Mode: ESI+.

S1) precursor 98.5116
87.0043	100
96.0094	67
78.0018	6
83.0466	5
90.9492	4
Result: Not annotated. Retention 10.6 min.

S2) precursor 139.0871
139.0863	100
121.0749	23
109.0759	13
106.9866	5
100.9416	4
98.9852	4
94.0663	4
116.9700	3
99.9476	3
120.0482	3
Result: C7H11N2O+; most likely C7H10N2O as [M+H]+. No structure assigned. Retention 11.0 min.
Peak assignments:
  m/z 139.0863 precursor
  m/z 121.0749 C7H9N2+ (loss of H2O)
  m/z 109.0759 C6H9N2+ (loss of CH2O)
  m/z 94.0663 C6H8N+ (loss of CH3NO)
Ranked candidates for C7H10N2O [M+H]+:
  3-(2-methyl-1H-imidazol-5-yl)prop-2-en-1-ol, Cc1ncc(C=CCO)[nH]1: 28%
  (3,4-diaminophenyl)methanol, Nc1ccc(CO)cc1N: 13%
  (3,5-dimethylpyridazin-4-yl)methanol, Cc1cnnc(C)c1CO: 7%
  (2-amino-5-methyl-3-pyridinyl)methanol, Cc1cnc(N)c(CO)c1: 4%
  none of these: 48%

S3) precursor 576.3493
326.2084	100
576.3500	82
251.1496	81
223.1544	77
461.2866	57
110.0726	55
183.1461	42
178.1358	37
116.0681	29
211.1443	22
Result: C28H46N7O6+; most likely C28H45N7O6 as [M+H]+. No structure assigned. Retention 11.2 min.
Peak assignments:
  m/z 576.3500 precursor
  m/z 211.1443 C11H19N2O2+
Ranked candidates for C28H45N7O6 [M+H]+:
  CC(C)CC(NC(=O)C1CCCN1C(=O)C(CC(C)C)NC(=O)C(N)Cc1cnc[nH]1)C(=O)N1CCCC1C(=O)O: 13%
  CCC(C)C(NC(=O)C1CCCN1C(=O)C(NC(=O)C(N)Cc1cnc[nH]1)C(C)CC)C(=O)N1CCCC1C(=O)O (in silico): 4%
  CCC(C)C(NC(=O)C(N)Cc1cnc[nH]1)C(=O)N1CCCC1C(=O)NC(CC(C)C)C(=O)N1CCCC1C(=O)O (in silico): 3%
  none of these: 80%

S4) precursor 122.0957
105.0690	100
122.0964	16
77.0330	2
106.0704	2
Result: Composition C8H12N+; not identified further. Class: Benzene and substituted derivatives. Retention 11.5 min.
Peak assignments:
  m/z 122.0964 precursor
  m/z 105.0690 C8H9+ (loss of NH3)

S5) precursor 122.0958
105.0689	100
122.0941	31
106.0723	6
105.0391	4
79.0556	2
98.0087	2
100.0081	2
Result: Composition C8H12N+; not identified further. Retention 11.6 min.
Peak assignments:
  m/z 105.0689 C8H9+ (loss of NH3)

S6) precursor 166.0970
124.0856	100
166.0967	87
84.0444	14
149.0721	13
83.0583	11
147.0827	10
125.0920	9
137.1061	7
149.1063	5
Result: C8H12N3O+; most likely C8H11N3O as [M+H]+. No structure assigned. Retention 11.8 min.
Peak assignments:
  m/z 166.0967 precursor
  m/z 149.0721 C8H9N2O+ (loss of NH3)
  m/z 124.0856 C6H10N3+ (loss of C2H2O)
  m/z 84.0444 C4H6NO+ (loss of C4H6N2)
Ranked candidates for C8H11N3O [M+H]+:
  N-(4,6-dimethylpyrimidin-2-yl)acetamide, CC(=O)Nc1nc(C)cc(C)n1: 5%
  N-(2,5-dimethylpyrimidin-4-yl)acetamide, CC(=O)Nc1nc(C)ncc1C (in silico): 5%
  none of these: 90%

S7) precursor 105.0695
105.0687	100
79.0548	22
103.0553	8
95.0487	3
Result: Composition C8H9+; not identified further. Retention 12.2 min.
Peak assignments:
  m/z 105.0687 precursor
  m/z 79.0548 C6H7+ (loss of C2H2)

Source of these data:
Organism listed for the study: Escherichia coli
Instrument: maXis 4G
Run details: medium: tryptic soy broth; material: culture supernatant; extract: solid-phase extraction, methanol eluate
Study: AMG Bloom Attack
Tags: bacteria, cultures, bloom
